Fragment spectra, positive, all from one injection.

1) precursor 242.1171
strong (>30%): 105.034 [C7H5O+] 121.065 [C8H9O+] 220.065 242.118 [C15H16NO2+ precursor]
medium (5-30%): 91.042 103.055 [C8H7+] 115.056 117.069 [C9H9+] 130.018 189.055 193.014 195.958 200.050 201.042 205.194 213.047 226.178 227.076 236.080
weak (<5%): 172.094
Assignment: Ion formula C15H16NO2+; adduct and structure open. Confidence 0.94. It comes off at 6.6 min.

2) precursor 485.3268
strong (>30%): 413.265 [C26H37O4+ loss of C4H8O] 414.273 485.321 [C30H45O5+ precursor]
medium (5-30%): 81.071 [C6H9+] 149.096 [C10H13O+] 151.115 157.101 [C12H13+] 161.096 [C11H13O+] 161.129 173.127 181.099 [C14H13+] 185.135 187.150 191.113 193.118 203.143 [C14H19O+] 210.100 245.115 [C15H17O3+] 245.191 [C17H25O+] 259.108 259.166 266.162 335.188 353.211 [C23H29O3+] 370.670 395.254 397.850 483.265
Assignment: Ion formula C30H45O5+; adduct and structure open. Confidence 0.93. It comes off at 6.7 min.

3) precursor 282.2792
strong (>30%): 282.279 [C18H36NO+ precursor]
medium (5-30%): 97.102 [C7H13+] 247.244 [C18H31+ loss of H2O + NH3] 265.253 [C18H33O+ loss of NH3]
weak (<5%): 81.068 83.085 [C6H11+] 95.086 [C7H11+] 97.063 100.076 [C5H10NO+] 109.102 [C8H13+] 111.116 [C8H15+] 114.093 121.101 [C9H13+] 123.118 [C9H15+] 125.097 [C8H13O+] 128.106 [C7H14NO+] 135.117 [C10H15+] 137.132 [C10H17+] 139.110 [C9H15O+] 142.123 [C8H16NO+] 149.132 [C11H17+] 156.140 163.148 170.155 [C10H20NO+] 191.179 226.218 [C14H28NO+ loss of C4H8] 248.242 266.254
Assignment: Ion C18H36NO+, likely [M+H]+ of C18H35NO; structure open. Likely class: Fatty Acyls. Confidence 0.84. It comes off at 9.4 min.

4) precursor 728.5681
strong (>30%): 276.267 [C19H34N+] 549.502 [C39H65O+] 710.550 [C41H76NO8+ loss of H2O]
medium (5-30%): 125.132 [C9H17+] 191.110 216.926 250.253 [C17H32N+] 259.056 264.239 277.269 294.279 [C19H36NO+] 338.327 377.890 397.713 444.784 456.392 497.315 518.497 [C34H64NO2+] 530.494 [C35H64NO2+] 544.294 548.507 [C35H66NO3+] 549.537 [C40H69+] 584.663 599.500 [C39H67O4+] 704.978 711.554 725.818 726.487
Assignment: Ion formula C41H78NO9+; adduct and structure open. Likely class: Sphingolipids. Confidence 0.92. It comes off at 12.1 min.

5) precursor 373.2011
strong (>30%): 327.159 [C20H23O4+ loss of C2H6O]
medium (5-30%): 105.032 [C7H5O+] 121.106 134.942 177.049 184.080 198.964 215.025 224.082 231.063 239.069 240.073 243.073 254.074 255.066 259.098 [C15H15O4+] 271.097 [C16H15O4+] 281.110 285.110 [C17H17O4+ loss of C5H12O] 285.717 292.895 293.901 296.868 297.113 312.378 328.162 329.889 338.665
Assignment: Ion formula C22H29O5+; adduct and structure open. Confidence 0.91. It comes off at 8.6 min.

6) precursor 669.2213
strong (>30%): 346.107
medium (5-30%): 324.123 [C19H18NO4+] 347.110 361.236
weak (<5%): 171.079 215.111 294.081 325.125 349.147 360.244 364.129 [C23H19NNaO2+] 366.131 368.040 398.086 398.394 416.099 421.119 428.100 448.783 548.211 548.281 573.044 606.136 612.770 622.031 623.086 641.153 653.515
Assignment: Ion formula C38H34N2NaO8+; adduct and structure open. Confidence 0.94. It comes off at 6.6 min.

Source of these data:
Organism or sample type: Citrus sinensis
Mass spectrometer: maXis 4G
Preparation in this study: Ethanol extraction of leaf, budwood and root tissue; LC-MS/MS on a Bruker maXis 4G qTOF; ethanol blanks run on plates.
Strain: Hamlin scion
Disease rating: 3
Extract: ethanol
Genotype: rootstock Swingle
Setting: orchard grove
Material: Roots
Health: Sick
Title: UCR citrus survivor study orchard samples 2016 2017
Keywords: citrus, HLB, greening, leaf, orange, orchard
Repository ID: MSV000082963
